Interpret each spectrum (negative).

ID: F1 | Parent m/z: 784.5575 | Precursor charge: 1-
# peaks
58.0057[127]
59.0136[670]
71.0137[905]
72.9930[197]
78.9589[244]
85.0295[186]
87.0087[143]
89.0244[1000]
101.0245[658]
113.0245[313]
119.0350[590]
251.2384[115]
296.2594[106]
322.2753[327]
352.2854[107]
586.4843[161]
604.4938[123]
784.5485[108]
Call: Ion formula C43H78NO11-; adduct and structure open.
Peaks:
m/z 59.0136 C2H3O2-
m/z 71.0137 C3H3O2-
m/z 72.9930 C2HO3-
m/z 85.0295 C4H5O2-
m/z 87.0087 C3H3O3-
m/z 89.0244 C3H5O3-
m/z 101.0245 C4H5O3-
m/z 113.0245 C5H5O3-
m/z 119.0350 C4H7O4-
m/z 251.2384 C17H31O-
m/z 296.2594 C18H34NO2-
m/z 322.2753 C20H36NO2-
m/z 352.2854 C21H38NO3-
m/z 586.4843 C37H64NO4-
m/z 604.4938 C37H66NO5-

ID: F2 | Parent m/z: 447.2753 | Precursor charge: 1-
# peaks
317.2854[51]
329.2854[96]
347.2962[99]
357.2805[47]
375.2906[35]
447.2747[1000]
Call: Likely formula C26H40O6 ([M-H]-, ion C26H39O6-).
Possible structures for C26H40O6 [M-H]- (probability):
CC1=C(CCCCCCCCCCCCCCCCC2=C(C)C(O)OC2=O)C(=O)OC1=O (in silico), p=6%
CC(CCC(=O)O)C1CCC2C3CCC4CC(OC=O)CCC4(C)C3CC(OC=O)C12C, p=5%
CC(CCC(=O)O)C1CCC2C3C(OC=O)CC4CC(OC=O)CCC4(C)C3CCC12C, p=3%
CC1(CCO)CCCC2(C)C1CCC1(C)C3CC(C4=CC(=O)OC4O)OC(O)C3CCC12 (in silico), p=3%
other, p=83%
Peaks:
m/z 317.2854 C22H37O-
m/z 329.2854 C23H37O-
m/z 347.2962 C23H39O2- (loss of C3O4)
m/z 357.2805 C24H37O2- (loss of C2H2O4)
m/z 375.2906 C24H39O3- (loss of C2O3)
m/z 447.2747 C26H39O6- (precursor)

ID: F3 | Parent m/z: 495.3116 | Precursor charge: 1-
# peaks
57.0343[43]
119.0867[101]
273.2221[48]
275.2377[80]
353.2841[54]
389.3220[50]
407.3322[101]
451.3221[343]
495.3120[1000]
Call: Likely formula C31H44O5 ([M-H]-, ion C31H43O5-).
Possible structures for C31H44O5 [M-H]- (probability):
C=C(C(=O)CC(C)C1CCC2(C)C3=CCC(C(=C)C)C(C)(CCC(=O)O)C3=CCC12C)C(C)C(=O)O, p=13%
CC1(C)CCC2(C(=O)O)CCC3(C)C(=CCC4C5(C)C=C(C(=O)O)C(=O)C(C)(C)C5CCC43C)C2C1, p=7%
other, p=80%
Peaks:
m/z 57.0343 C3H5O-
m/z 119.0867 C9H11-
m/z 273.2221 C19H29O-
m/z 275.2377 C19H31O-
m/z 389.3220 C29H41-
m/z 407.3322 C29H43O- (loss of C2O4)
m/z 451.3221 C30H43O3- (loss of CO2)
m/z 495.3120 C31H43O5- (precursor)

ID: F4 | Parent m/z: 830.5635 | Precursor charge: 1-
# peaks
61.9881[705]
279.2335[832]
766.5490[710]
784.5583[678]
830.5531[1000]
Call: Ion formula C44H80NO13-; adduct and structure open. This ion alone may not settle the call.
Peaks:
m/z 279.2335 C18H31O2-
m/z 766.5490 C43H76NO10- (loss of CH2O2 + H2O)
m/z 784.5583 C43H78NO11- (loss of CH2O2)

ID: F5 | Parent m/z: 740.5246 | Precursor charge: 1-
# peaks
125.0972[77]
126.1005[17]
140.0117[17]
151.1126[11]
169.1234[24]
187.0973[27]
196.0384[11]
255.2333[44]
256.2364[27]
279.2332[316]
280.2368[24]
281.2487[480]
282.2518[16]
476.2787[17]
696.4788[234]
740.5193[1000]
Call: phosphatidylethanolamine; PE 18:1_18:2; C41H76NO8P; [M-H]-.
Peaks:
m/z 125.0972 C8H13O-
m/z 169.1234 C10H17O2-
m/z 187.0973 C9H15O4-
m/z 255.2333 C16H31O2-
m/z 279.2332 C18H31O2-
m/z 281.2487 C18H33O2-
m/z 740.5193 C41H75NO8P- (precursor)

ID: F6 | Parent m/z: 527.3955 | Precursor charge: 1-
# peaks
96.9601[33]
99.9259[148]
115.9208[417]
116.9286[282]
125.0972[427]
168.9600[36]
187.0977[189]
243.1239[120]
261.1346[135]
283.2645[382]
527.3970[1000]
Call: Ion formula C30H55O7-; adduct and structure open.
Peaks:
m/z 125.0972 C8H13O-
m/z 187.0977 C9H15O4-
m/z 243.1239 C12H19O5-
m/z 261.1346 C12H21O6-
m/z 283.2645 C18H35O2-
m/z 527.3970 C30H55O7- (precursor)

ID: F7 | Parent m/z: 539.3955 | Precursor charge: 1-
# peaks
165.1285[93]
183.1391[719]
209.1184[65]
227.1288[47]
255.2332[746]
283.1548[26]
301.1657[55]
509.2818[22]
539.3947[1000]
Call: Ion formula C31H55O7-; adduct and structure open.
Peaks:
m/z 165.1285 C11H17O-
m/z 183.1391 C11H19O2-
m/z 209.1184 C12H17O3-
m/z 227.1288 C12H19O4-
m/z 255.2332 C16H31O2-
m/z 301.1657 C15H25O6-
m/z 539.3947 C31H55O7- (precursor)

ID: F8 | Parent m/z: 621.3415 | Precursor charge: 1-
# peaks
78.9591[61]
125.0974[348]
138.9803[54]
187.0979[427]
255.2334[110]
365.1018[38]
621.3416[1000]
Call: Likely formula C30H55O11P ([M-H]-, ion C30H54O11P-).
Peaks:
m/z 78.9591 O3P-
m/z 125.0974 C8H13O-
m/z 138.9803 C2H4O5P-
m/z 187.0979 C9H15O4-
m/z 255.2334 C16H31O2-
m/z 365.1018 C14H22O9P-
m/z 621.3416 C30H54O11P- (precursor)

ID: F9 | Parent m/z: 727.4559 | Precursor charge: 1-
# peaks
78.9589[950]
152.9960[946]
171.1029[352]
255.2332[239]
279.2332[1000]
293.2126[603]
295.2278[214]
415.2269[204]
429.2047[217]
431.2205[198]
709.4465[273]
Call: Likely formula C39H69O10P ([M-H]-, ion C39H68O10P-).
Peaks:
m/z 78.9589 O3P-
m/z 152.9960 C3H6O5P-
m/z 171.1029 C9H15O3-
m/z 255.2332 C16H31O2-
m/z 279.2332 C18H31O2-
m/z 293.2126 C18H29O3-
m/z 295.2278 C18H31O3-
m/z 415.2269 C21H36O6P-
m/z 429.2047 C21H34O7P-
m/z 431.2205 C21H36O7P-
m/z 709.4465 C39H66O9P- (loss of H2O)

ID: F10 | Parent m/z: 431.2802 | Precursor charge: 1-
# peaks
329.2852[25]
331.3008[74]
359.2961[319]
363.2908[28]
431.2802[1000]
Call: Likely formula C26H40O5 ([M-H]-, ion C26H39O5-).
Peaks:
m/z 329.2852 C23H37O-
m/z 331.3008 C23H39O- (loss of C3O4)
m/z 359.2961 C24H39O2- (loss of C2O3)
m/z 431.2802 C26H39O5- (precursor)

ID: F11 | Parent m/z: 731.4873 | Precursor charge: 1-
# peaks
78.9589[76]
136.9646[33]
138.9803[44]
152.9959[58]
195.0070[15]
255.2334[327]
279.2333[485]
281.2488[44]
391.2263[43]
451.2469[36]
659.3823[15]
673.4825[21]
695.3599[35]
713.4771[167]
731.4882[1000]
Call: Likely formula C39H73O10P ([M-H]-, ion C39H72O10P-).
Peaks:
m/z 78.9589 O3P-
m/z 136.9646 C2H2O5P-
m/z 138.9803 C2H4O5P-
m/z 152.9959 C3H6O5P-
m/z 255.2334 C16H31O2-
m/z 279.2333 C18H31O2-
m/z 281.2488 C18H33O2-
m/z 391.2263 C19H36O6P-
m/z 451.2469 C21H40O8P-
m/z 673.4825 C37H70O8P- (loss of C2H2O2)
m/z 713.4771 C39H70O9P- (loss of H2O)
m/z 731.4882 C39H72O10P- (precursor)

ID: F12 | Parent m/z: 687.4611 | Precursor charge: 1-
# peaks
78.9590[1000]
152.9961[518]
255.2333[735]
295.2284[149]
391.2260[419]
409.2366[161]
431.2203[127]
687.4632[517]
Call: [M-H]- of PA 34:2;O, C37H69O9P.
Peaks:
m/z 78.9590 O3P-
m/z 152.9961 C3H6O5P-
m/z 255.2333 C16H31O2-
m/z 295.2284 C18H31O3-
m/z 391.2260 C19H36O6P-
m/z 409.2366 C19H38O7P-
m/z 431.2203 C21H36O7P-
m/z 687.4632 C37H68O9P- (precursor)
